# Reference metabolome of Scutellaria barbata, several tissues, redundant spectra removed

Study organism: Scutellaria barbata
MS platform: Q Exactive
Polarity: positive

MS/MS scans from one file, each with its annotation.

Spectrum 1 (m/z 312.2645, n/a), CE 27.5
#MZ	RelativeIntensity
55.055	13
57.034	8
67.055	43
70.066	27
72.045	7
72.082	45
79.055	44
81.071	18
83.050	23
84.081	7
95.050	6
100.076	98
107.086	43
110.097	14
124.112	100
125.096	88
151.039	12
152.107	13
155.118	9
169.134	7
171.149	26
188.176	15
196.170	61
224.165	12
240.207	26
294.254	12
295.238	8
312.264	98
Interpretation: Tentative composition C17H34N3O2+.
Peak formulas, by exact mass: 312.264: precursor | 295.238: C17H31N2O2+ (loss of NH3) | 294.254: C17H32N3O+ (loss of H2O) | 240.207: C13H26N3O+ (loss of C4H8O) | 224.165: C13H22NO2+ (loss of C4H12N2) | 196.170: C12H22NO+ (loss of C5H12N2O) | 188.176: C9H22N3O+ (loss of C8H12O) | 171.149: C9H19N2O+ (loss of C8H15NO) | 169.134: C9H17N2O+ (loss of C8H17NO) | 155.118: C8H15N2O+ (loss of C9H19NO) | 152.107: C9H14NO+ (loss of C8H20N2O) | 125.096: C8H13O+ (loss of C9H21N3O) | 124.112: C8H14N+ (loss of C9H20N2O2) | 110.097: C7H12N+ | 107.086: C8H11+ | 100.076: C5H10NO+ | 95.050: C6H7O+ | 84.081: C5H10N+ | 83.050: C5H7O+ | 81.071: C6H9+ | 79.055: C6H7+ | 72.082: C4H10N+ | 72.045: C3H6NO+ | 70.066: C4H8N+ | 67.055: C5H7+ | 57.034: C3H5O+ | 55.055: C4H7+

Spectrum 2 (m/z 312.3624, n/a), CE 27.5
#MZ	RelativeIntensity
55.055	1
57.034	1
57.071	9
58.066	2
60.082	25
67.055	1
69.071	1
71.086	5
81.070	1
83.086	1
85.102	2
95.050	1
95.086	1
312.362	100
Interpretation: Composition C21H46N+; not identified further.
Peak formulas, by exact mass: 312.362: precursor | 85.102: C6H13+ | 83.086: C6H11+ | 71.086: C5H11+ | 69.071: C5H9+ | 60.082: C3H10N+ | 58.066: C3H8N+ | 57.071: C4H9+ | 55.055: C4H7+
Possible structures for C21H46N [M]+ (probability): trimethyl(octadecyl)azanium, CCCCCCCCCCCCCCCCCC[N+](C)(C)C (0.33) | none of these (0.67)

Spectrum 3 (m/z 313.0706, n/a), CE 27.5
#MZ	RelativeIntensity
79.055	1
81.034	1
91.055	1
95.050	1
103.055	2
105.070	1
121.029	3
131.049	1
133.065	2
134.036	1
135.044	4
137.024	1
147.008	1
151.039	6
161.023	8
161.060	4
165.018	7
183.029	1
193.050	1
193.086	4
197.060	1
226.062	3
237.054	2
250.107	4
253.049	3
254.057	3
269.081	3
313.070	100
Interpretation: Likely formula C17H12O6 ([M+H]+, ion C17H13O6+).
Peak formulas, by exact mass: 313.070: precursor | 269.081: C16H13O4+ (loss of CO2) | 254.057: C15H10O4+• | 253.049: C15H9O4+ (loss of C2H4O2) | 237.054: C15H9O3+ (loss of C2H4O3) | 226.062: C14H10O3+• | 197.060: C13H9O2+ (loss of C4H4O4) | 193.050: C10H9O4+ (loss of C7H4O2) | 183.029: C8H7O5+ (loss of C9H6O) | 165.018: C8H5O4+ (loss of C9H8O2) | 161.060: C10H9O2+ (loss of C7H4O4) | 161.023: C9H5O3+ (loss of C8H8O3) | 151.039: C8H7O3+ (loss of C9H6O3) | 137.024: C7H5O3+ (loss of C10H8O3) | 135.044: C8H7O2+ (loss of C9H6O4) | 134.036: C8H6O2+• | 133.065: C9H9O+ (loss of C8H4O5) | 131.049: C9H7O+ (loss of C8H6O5) | 121.029: C7H5O2+ (loss of C10H8O4) | 103.055: C8H7+ | 95.050: C6H7O+ | 91.055: C7H7+ | 81.034: C5H5O+ | 79.055: C6H7+

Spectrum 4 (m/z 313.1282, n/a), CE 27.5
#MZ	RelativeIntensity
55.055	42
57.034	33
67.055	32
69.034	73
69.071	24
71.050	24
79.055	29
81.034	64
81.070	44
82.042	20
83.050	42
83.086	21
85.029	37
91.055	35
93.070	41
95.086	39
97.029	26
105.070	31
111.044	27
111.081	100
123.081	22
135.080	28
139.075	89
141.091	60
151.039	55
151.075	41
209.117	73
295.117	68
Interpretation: Composition C15H21O7+; not identified further.
Peak formulas, by exact mass: 295.117: C15H19O6+ (loss of H2O) | 209.117: C12H17O3+ (loss of C3H4O4) | 151.075: C9H11O2+ (loss of C6H10O5) | 151.039: C8H7O3+ (loss of C7H14O4) | 141.091: C8H13O2+ (loss of C7H8O5) | 139.075: C8H11O2+ (loss of C7H10O5) | 135.080: C9H11O+ (loss of C6H10O6) | 123.081: C8H11O+ (loss of C7H10O6) | 111.081: C7H11O+ | 111.044: C6H7O2+ | 105.070: C8H9+ | 97.029: C5H5O2+ | 95.086: C7H11+ | 93.070: C7H9+ | 91.055: C7H7+ | 85.029: C4H5O2+ | 83.086: C6H11+ | 83.050: C5H7O+ | 81.070: C6H9+ | 81.034: C5H5O+ | 79.055: C6H7+ | 71.050: C4H7O+ | 69.071: C5H9+ | 69.034: C4H5O+ | 67.055: C5H7+ | 57.034: C3H5O+ | 55.055: C4H7+

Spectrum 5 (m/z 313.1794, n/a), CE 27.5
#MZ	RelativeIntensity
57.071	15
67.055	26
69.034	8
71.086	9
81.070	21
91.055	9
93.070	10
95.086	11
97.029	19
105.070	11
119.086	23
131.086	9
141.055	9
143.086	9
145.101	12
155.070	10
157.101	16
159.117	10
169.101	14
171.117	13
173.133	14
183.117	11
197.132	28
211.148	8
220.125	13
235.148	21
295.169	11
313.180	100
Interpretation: Composition C20H25O3+; not identified further.
Peak formulas, by exact mass: 313.180: precursor | 295.169: C20H23O2+ (loss of H2O) | 235.148: C18H19+ (loss of C2H6O3) | 220.125: C17H16+• | 211.148: C16H19+ (loss of C4H6O3) | 197.132: C15H17+ (loss of C5H8O3) | 183.117: C14H15+ (loss of C6H10O3) | 173.133: C13H17+ (loss of C7H8O3) | 171.117: C13H15+ (loss of C7H10O3) | 169.101: C13H13+ (loss of C7H12O3) | 159.117: C12H15+ (loss of C8H10O3) | 157.101: C12H13+ (loss of C8H12O3) | 155.070: C8H11O3+ (loss of C12H14) | 145.101: C11H13+ (loss of C9H12O3) | 143.086: C11H11+ (loss of C9H14O3) | 141.055: C7H9O3+ (loss of C13H16) | 131.086: C10H11+ (loss of C10H14O3) | 119.086: C9H11+ (loss of C11H14O3) | 105.070: C8H9+ | 97.029: C5H5O2+ | 95.086: C7H11+ | 93.070: C7H9+ | 91.055: C7H7+ | 81.070: C6H9+ | 71.086: C5H11+ | 69.034: C4H5O+ | 67.055: C5H7+ | 57.071: C4H9+

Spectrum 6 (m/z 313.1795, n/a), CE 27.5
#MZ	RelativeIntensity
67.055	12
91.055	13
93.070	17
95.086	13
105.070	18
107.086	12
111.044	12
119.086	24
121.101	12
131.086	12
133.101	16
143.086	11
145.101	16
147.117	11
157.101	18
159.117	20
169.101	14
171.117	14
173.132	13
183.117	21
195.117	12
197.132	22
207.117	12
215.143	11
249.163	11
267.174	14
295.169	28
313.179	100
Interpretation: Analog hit: a known compound | CC1(C(=O)O)CCCC2(C)C1CCC13CC(CCC21)C1(CO)OC31 | [M+H-H2O]+ | delta -4.0313 | -H4. 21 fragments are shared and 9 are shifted. Ion formula C20H25O3+. The link is tentative.
Peak formulas, by exact mass: 313.179: precursor | 295.169: C20H23O2+ (loss of H2O) | 267.174: C19H23O+ (loss of CH2O2) | 249.163: C19H21+ (loss of CH2O2 + H2O) | 207.117: C16H15+ (loss of C4H10O3) | 197.132: C15H17+ (loss of C5H8O3) | 195.117: C15H15+ (loss of C5H10O3) | 183.117: C14H15+ (loss of C6H10O3) | 173.132: C13H17+ (loss of C7H8O3) | 171.117: C13H15+ (loss of C7H10O3) | 169.101: C13H13+ (loss of C7H12O3) | 159.117: C12H15+ (loss of C8H10O3) | 157.101: C12H13+ (loss of C8H12O3) | 147.117: C11H15+ (loss of C9H10O3) | 145.101: C11H13+ (loss of C9H12O3) | 143.086: C11H11+ (loss of C9H14O3) | 133.101: C10H13+ (loss of C10H12O3) | 131.086: C10H11+ (loss of C10H14O3) | 121.101: C9H13+ (loss of C11H12O3) | 119.086: C9H11+ (loss of C11H14O3) | 107.086: C8H11+ | 105.070: C8H9+ | 95.086: C7H11+ | 93.070: C7H9+ | 91.055: C7H7+

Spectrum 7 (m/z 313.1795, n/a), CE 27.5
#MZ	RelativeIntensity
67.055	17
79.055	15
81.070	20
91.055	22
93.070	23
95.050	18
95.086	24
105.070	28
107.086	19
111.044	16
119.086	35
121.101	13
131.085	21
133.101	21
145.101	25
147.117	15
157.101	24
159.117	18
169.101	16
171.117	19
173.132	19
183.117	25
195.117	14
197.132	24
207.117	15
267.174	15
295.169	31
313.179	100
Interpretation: Level 3: related to the [M+H-H2O]+ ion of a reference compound, CC1(C(=O)O)CCCC2(C)C1CCC13CC(CCC21)C1(CO)OC31, with -H4 (-4.0313 Da). 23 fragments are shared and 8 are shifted. Ion formula C20H25O3+. The formula is firmer than the structure.
Peak formulas, by exact mass: 313.179: precursor | 295.169: C20H23O2+ (loss of H2O) | 267.174: C19H23O+ (loss of CH2O2) | 207.117: C16H15+ (loss of C4H10O3) | 197.132: C15H17+ (loss of C5H8O3) | 195.117: C15H15+ (loss of C5H10O3) | 183.117: C14H15+ (loss of C6H10O3) | 173.132: C13H17+ (loss of C7H8O3) | 171.117: C13H15+ (loss of C7H10O3) | 169.101: C13H13+ (loss of C7H12O3) | 159.117: C12H15+ (loss of C8H10O3) | 157.101: C12H13+ (loss of C8H12O3) | 147.117: C11H15+ (loss of C9H10O3) | 145.101: C11H13+ (loss of C9H12O3) | 133.101: C10H13+ (loss of C10H12O3) | 131.085: C10H11+ (loss of C10H14O3) | 121.101: C9H13+ (loss of C11H12O3) | 119.086: C9H11+ (loss of C11H14O3) | 107.086: C8H11+ | 105.070: C8H9+ | 95.086: C7H11+ | 93.070: C7H9+ | 91.055: C7H7+ | 81.070: C6H9+ | 79.055: C6H7+

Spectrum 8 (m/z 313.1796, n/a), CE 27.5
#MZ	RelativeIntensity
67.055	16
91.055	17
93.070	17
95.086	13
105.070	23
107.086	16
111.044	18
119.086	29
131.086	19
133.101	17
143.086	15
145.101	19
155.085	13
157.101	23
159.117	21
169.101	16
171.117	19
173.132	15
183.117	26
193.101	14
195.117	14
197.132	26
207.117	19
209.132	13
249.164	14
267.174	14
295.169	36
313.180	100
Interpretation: Composition C20H25O3+; not identified further.
Peak formulas, by exact mass: 313.180: precursor | 295.169: C20H23O2+ (loss of H2O) | 267.174: C19H23O+ (loss of CH2O2) | 249.164: C19H21+ (loss of CH2O2 + H2O) | 209.132: C16H17+ (loss of C4H8O3) | 207.117: C16H15+ (loss of C4H10O3) | 197.132: C15H17+ (loss of C5H8O3) | 195.117: C15H15+ (loss of C5H10O3) | 193.101: C15H13+ (loss of C5H12O3) | 183.117: C14H15+ (loss of C6H10O3) | 173.132: C13H17+ (loss of C7H8O3) | 171.117: C13H15+ (loss of C7H10O3) | 169.101: C13H13+ (loss of C7H12O3) | 159.117: C12H15+ (loss of C8H10O3) | 157.101: C12H13+ (loss of C8H12O3) | 155.085: C12H11+ (loss of C8H14O3) | 145.101: C11H13+ (loss of C9H12O3) | 143.086: C11H11+ (loss of C9H14O3) | 133.101: C10H13+ (loss of C10H12O3) | 131.086: C10H11+ (loss of C10H14O3) | 119.086: C9H11+ (loss of C11H14O3) | 111.044: C6H7O2+ | 107.086: C8H11+ | 105.070: C8H9+ | 95.086: C7H11+ | 93.070: C7H9+ | 91.055: C7H7+ | 67.055: C5H7+

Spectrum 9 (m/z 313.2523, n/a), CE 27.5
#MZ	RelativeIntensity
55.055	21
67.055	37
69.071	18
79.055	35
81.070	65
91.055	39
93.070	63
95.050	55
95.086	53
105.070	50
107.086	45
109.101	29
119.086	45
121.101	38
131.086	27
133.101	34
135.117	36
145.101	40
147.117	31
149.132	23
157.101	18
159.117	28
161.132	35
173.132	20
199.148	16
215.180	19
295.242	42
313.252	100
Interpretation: Composition C22H33O+; not identified further. Likely class: Steroids and steroid derivatives.
Peak formulas, by exact mass: 313.252: precursor | 295.242: C22H31+ (loss of H2O) | 215.180: C16H23+ (loss of C6H10O) | 199.148: C15H19+ (loss of C7H14O) | 173.132: C13H17+ (loss of C9H16O) | 161.132: C12H17+ (loss of C10H16O) | 159.117: C12H15+ (loss of C10H18O) | 157.101: C12H13+ (loss of C10H20O) | 149.132: C11H17+ (loss of C11H16O) | 147.117: C11H15+ (loss of C11H18O) | 145.101: C11H13+ (loss of C11H20O) | 135.117: C10H15+ (loss of C12H18O) | 133.101: C10H13+ (loss of C12H20O) | 131.086: C10H11+ (loss of C12H22O) | 121.101: C9H13+ (loss of C13H20O) | 119.086: C9H11+ (loss of C13H22O) | 109.101: C8H13+ | 107.086: C8H11+ | 105.070: C8H9+ | 95.086: C7H11+ | 95.050: C6H7O+ | 93.070: C7H9+ | 91.055: C7H7+ | 81.070: C6H9+ | 79.055: C6H7+ | 69.071: C5H9+ | 67.055: C5H7+ | 55.055: C4H7+

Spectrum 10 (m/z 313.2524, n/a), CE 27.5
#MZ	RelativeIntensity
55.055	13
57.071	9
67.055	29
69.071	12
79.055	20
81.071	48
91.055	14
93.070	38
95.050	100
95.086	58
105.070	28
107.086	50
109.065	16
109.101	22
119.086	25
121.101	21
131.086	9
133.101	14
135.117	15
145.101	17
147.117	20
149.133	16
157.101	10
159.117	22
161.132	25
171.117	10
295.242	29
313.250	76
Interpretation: Unknown.

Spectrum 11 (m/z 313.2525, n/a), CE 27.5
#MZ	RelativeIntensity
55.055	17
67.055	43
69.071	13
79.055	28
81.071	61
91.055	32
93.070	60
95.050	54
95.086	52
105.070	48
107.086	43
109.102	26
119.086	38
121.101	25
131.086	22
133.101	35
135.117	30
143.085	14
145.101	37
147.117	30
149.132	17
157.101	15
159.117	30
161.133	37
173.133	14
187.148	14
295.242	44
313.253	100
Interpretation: Composition C22H33O+; not identified further. Likely class: Steroids and steroid derivatives.
Peak formulas, by exact mass: 313.253: precursor | 295.242: C22H31+ (loss of H2O) | 187.148: C14H19+ (loss of C8H14O) | 173.133: C13H17+ (loss of C9H16O) | 161.133: C12H17+ (loss of C10H16O) | 159.117: C12H15+ (loss of C10H18O) | 157.101: C12H13+ (loss of C10H20O) | 149.132: C11H17+ (loss of C11H16O) | 147.117: C11H15+ (loss of C11H18O) | 145.101: C11H13+ (loss of C11H20O) | 143.085: C11H11+ (loss of C11H22O) | 135.117: C10H15+ (loss of C12H18O) | 133.101: C10H13+ (loss of C12H20O) | 131.086: C10H11+ (loss of C12H22O) | 121.101: C9H13+ (loss of C13H20O) | 119.086: C9H11+ (loss of C13H22O) | 109.102: C8H13+ | 107.086: C8H11+ | 105.070: C8H9+ | 95.086: C7H11+ | 95.050: C6H7O+ | 93.070: C7H9+ | 91.055: C7H7+ | 81.071: C6H9+ | 79.055: C6H7+ | 69.071: C5H9+ | 67.055: C5H7+ | 55.055: C4H7+

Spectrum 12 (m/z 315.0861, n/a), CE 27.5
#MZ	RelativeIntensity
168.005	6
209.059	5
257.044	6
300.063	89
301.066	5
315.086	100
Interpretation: Putatively Pectolinarigenin (C17H14O6, [M+H]+): COc1ccc(-c2cc(=O)c3c(O)c(OC)c(O)cc3o2)cc1 Could also be Irisolidone (COc1ccc(-c2coc3cc(O)c(OC)c(O)c3c2=O)cc1). Belongs to Phenylpropanoids and polyketides > Flavonoids.
Peak formulas, by exact mass: 315.086: precursor | 300.063: C16H12O6+• | 257.044: C14H9O5+ (loss of C3H6O)

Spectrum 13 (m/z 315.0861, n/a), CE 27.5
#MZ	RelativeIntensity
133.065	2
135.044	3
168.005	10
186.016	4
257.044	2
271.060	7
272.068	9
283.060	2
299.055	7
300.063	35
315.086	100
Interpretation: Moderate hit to Pectolinarigenin, COc1ccc(-c2cc(=O)c3c(O)c(OC)c(O)cc3o2)cc1; C17H14O6 as [M+H]+. The formula is firmer than the structure. Could also be Irisolidone (COc1ccc(-c2coc3cc(O)c(OC)c(O)c3c2=O)cc1). Compound class: Phenylpropanoids and polyketides / Flavonoids.
Peak formulas, by exact mass: 315.086: precursor | 300.063: C16H12O6+• | 299.055: C16H11O6+ (loss of CH4) | 272.068: C15H12O5+• | 271.060: C15H11O5+ (loss of C2H4O) | 257.044: C14H9O5+ (loss of C3H6O) | 186.016: C7H6O6+• | 168.005: C7H4O5+• | 135.044: C8H7O2+ (loss of C9H8O4) | 133.065: C9H9O+ (loss of C8H6O5)

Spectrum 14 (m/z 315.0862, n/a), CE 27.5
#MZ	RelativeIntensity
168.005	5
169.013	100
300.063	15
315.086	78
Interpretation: Likely formula C17H14O6 ([M+H]+, ion C17H15O6+). Likely class: Flavonoids.
Peak formulas, by exact mass: 315.086: precursor | 300.063: C16H12O6+• | 169.013: C7H5O5+ (loss of C10H10O)
Possible structures for C17H14O6 [M+H]+ (probability): COc1ccccc1-c1cc(=O)c2c(O)c(OC)c(O)cc2o1 (in silico) (0.08) | 5,7-dihydroxy-8,2'-dimethoxyflavone, COc1ccccc1-c1cc(=O)c2c(O)cc(O)c(OC)c2o1 (0.05) | none of these (0.87)

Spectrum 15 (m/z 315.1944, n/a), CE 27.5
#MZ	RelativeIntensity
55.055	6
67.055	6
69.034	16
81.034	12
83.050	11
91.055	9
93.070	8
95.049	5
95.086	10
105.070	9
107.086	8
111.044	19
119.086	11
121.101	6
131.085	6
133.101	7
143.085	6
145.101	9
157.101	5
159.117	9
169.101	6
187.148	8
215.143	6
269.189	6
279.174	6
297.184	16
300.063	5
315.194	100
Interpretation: Unknown.

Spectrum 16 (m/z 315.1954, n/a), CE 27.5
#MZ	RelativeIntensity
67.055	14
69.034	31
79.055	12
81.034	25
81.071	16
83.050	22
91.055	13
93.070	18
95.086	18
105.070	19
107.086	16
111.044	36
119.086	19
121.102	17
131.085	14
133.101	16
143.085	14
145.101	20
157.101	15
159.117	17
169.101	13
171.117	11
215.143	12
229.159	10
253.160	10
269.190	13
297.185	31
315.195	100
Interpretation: Composition C20H27O3+; not identified further.
Peak formulas, by exact mass: 315.195: precursor | 297.185: C20H25O2+ (loss of H2O) | 269.190: C19H25O+ (loss of CH2O2) | 253.160: C18H21O+ (loss of C2H6O2) | 229.159: C16H21O+ (loss of C4H6O2) | 215.143: C15H19O+ (loss of C5H8O2) | 171.117: C13H15+ (loss of C7H12O3) | 169.101: C13H13+ (loss of C7H14O3) | 159.117: C12H15+ (loss of C8H12O3) | 157.101: C12H13+ (loss of C8H14O3) | 145.101: C11H13+ (loss of C9H14O3) | 143.085: C11H11+ (loss of C9H16O3) | 133.101: C10H13+ (loss of C10H14O3) | 131.085: C10H11+ (loss of C10H16O3) | 121.102: C9H13+ (loss of C11H14O3) | 119.086: C9H11+ (loss of C11H16O3) | 111.044: C6H7O2+ | 107.086: C8H11+ | 105.070: C8H9+ | 95.086: C7H11+ | 93.070: C7H9+ | 91.055: C7H7+ | 83.050: C5H7O+ | 81.071: C6H9+ | 81.034: C5H5O+ | 79.055: C6H7+ | 69.034: C4H5O+ | 67.055: C5H7+

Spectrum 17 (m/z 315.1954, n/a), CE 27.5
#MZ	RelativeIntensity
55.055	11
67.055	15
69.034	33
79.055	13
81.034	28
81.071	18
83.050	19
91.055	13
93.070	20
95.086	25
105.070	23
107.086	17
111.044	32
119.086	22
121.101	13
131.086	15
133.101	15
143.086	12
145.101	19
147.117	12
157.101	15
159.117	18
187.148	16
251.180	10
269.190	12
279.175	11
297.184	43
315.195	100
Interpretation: Composition C20H27O3+; not identified further.
Peak formulas, by exact mass: 315.195: precursor | 297.184: C20H25O2+ (loss of H2O) | 279.175: C20H23O+ (loss of 2 H2O) | 269.190: C19H25O+ (loss of CH2O2) | 251.180: C19H23+ (loss of CH2O2 + H2O) | 187.148: C14H19+ (loss of C6H8O3) | 159.117: C12H15+ (loss of C8H12O3) | 157.101: C12H13+ (loss of C8H14O3) | 147.117: C11H15+ (loss of C9H12O3) | 145.101: C11H13+ (loss of C9H14O3) | 143.086: C11H11+ (loss of C9H16O3) | 133.101: C10H13+ (loss of C10H14O3) | 131.086: C10H11+ (loss of C10H16O3) | 121.101: C9H13+ (loss of C11H14O3) | 119.086: C9H11+ (loss of C11H16O3) | 111.044: C6H7O2+ | 107.086: C8H11+ | 105.070: C8H9+ | 95.086: C7H11+ | 93.070: C7H9+ | 91.055: C7H7+ | 83.050: C5H7O+ | 81.071: C6H9+ | 81.034: C5H5O+ | 79.055: C6H7+ | 69.034: C4H5O+ | 67.055: C5H7+ | 55.055: C4H7+

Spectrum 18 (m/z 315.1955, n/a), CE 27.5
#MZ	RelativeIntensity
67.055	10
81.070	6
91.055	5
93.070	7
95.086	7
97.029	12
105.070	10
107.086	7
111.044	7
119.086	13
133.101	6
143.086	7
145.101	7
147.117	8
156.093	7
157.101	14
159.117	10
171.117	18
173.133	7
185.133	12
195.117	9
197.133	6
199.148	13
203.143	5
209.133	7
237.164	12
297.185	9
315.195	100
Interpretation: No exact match. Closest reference: a known compound, CC1=CC(=O)C(=O)C(C)CC(CO)C(C)CC2C=C(C)C2CC1 ([M+H]+ 319.2268), shifted by -4.0313 (-H4). (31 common, 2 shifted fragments) Ion C20H27O3+, neutral C20H26O3. The link is tentative.
Peak formulas, by exact mass: 315.195: precursor | 237.164: C18H21+ (loss of C2H6O3) | 209.133: C16H17+ (loss of C4H10O3) | 199.148: C15H19+ (loss of C5H8O3) | 197.133: C15H17+ (loss of C5H10O3) | 195.117: C15H15+ (loss of C5H12O3) | 185.133: C14H17+ (loss of C6H10O3) | 173.133: C13H17+ (loss of C7H10O3) | 171.117: C13H15+ (loss of C7H12O3) | 159.117: C12H15+ (loss of C8H12O3) | 157.101: C12H13+ (loss of C8H14O3) | 156.093: C12H12+• | 147.117: C11H15+ (loss of C9H12O3) | 145.101: C11H13+ (loss of C9H14O3) | 143.086: C11H11+ (loss of C9H16O3) | 133.101: C10H13+ (loss of C10H14O3) | 119.086: C9H11+ (loss of C11H16O3) | 107.086: C8H11+ | 105.070: C8H9+ | 95.086: C7H11+ | 93.070: C7H9+ | 91.055: C7H7+ | 81.070: C6H9+ | 67.055: C5H7+

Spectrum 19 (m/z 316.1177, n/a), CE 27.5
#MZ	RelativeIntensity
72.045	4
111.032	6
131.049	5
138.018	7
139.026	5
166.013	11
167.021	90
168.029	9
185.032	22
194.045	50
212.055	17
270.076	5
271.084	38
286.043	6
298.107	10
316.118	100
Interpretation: Likely formula C17H17NO5 ([M+H]+, ion C17H18NO5+). Likely class: Flavonoids.
Peak formulas, by exact mass: 316.118: precursor | 298.107: C17H16NO4+ (loss of H2O) | 271.084: C15H13NO4+• | 270.076: C15H12NO4+ (loss of C2H6O) | 212.055: C9H10NO5+ (loss of C8H8) | 194.045: C9H8NO4+ (loss of C8H10O) | 185.032: C7H7NO5+• | 168.029: C7H6NO4+ (loss of C10H12O) | 167.021: C7H5NO4+• | 166.013: C7H4NO4+ (loss of C10H14O) | 138.018: C6H4NO3+ (loss of C11H14O2) | 131.049: C9H7O+ (loss of C8H11NO4) | 72.045: C3H6NO+
Possible structures for C17H17NO5 [M+H]+ (probability): O=C1CC(c2ccccc2)Oc2cc(O)c(NCCO)c(O)c21 (in silico) (0.10) | none of these (0.90)

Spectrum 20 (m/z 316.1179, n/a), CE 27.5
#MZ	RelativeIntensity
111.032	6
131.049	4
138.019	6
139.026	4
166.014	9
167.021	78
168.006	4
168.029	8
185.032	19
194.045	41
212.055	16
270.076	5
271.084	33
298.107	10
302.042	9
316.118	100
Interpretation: Likely formula C17H17NO5 ([M+H]+, ion C17H18NO5+). Likely class: Flavonoids.
Peak formulas, by exact mass: 316.118: precursor | 298.107: C17H16NO4+ (loss of H2O) | 271.084: C15H13NO4+• | 270.076: C15H12NO4+ (loss of C2H6O) | 212.055: C9H10NO5+ (loss of C8H8) | 194.045: C9H8NO4+ (loss of C8H10O) | 185.032: C7H7NO5+• | 168.029: C7H6NO4+ (loss of C10H12O) | 167.021: C7H5NO4+• | 166.014: C7H4NO4+ (loss of C10H14O) | 138.019: C6H4NO3+ (loss of C11H14O2) | 131.049: C9H7O+ (loss of C8H11NO4)
Possible structures for C17H17NO5 [M+H]+ (probability): O=C1CC(c2ccccc2)Oc2cc(O)c(NCCO)c(O)c21 (in silico) (0.10) | none of these (0.90)

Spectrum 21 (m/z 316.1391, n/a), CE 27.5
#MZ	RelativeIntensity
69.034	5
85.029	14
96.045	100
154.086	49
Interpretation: Composition C14H22NO7+; not identified further.
Peak formulas, by exact mass: 154.086: C8H12NO2+ (loss of C6H10O5) | 96.045: C5H6NO+ | 85.029: C4H5O2+ | 69.034: C4H5O+

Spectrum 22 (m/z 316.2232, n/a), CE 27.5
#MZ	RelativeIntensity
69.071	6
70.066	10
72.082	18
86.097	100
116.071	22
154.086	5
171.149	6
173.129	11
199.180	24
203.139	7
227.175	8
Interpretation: Likely formula C15H29N3O4 ([M+H]+, ion C15H30N3O4+).
Peak formulas, by exact mass: 227.175: C12H23N2O2+ (loss of C3H7NO2) | 203.139: C9H19N2O3+ (loss of C6H11NO) | 199.180: C11H23N2O+ (loss of C4H7NO3) | 173.129: C8H17N2O2+ (loss of C7H13NO2) | 171.149: C9H19N2O+ (loss of C6H11NO3) | 154.086: C8H12NO2+ (loss of C7H18N2O2) | 116.071: C5H10NO2+ | 86.097: C5H12N+ | 72.082: C4H10N+ | 70.066: C4H8N+ | 69.071: C5H9+
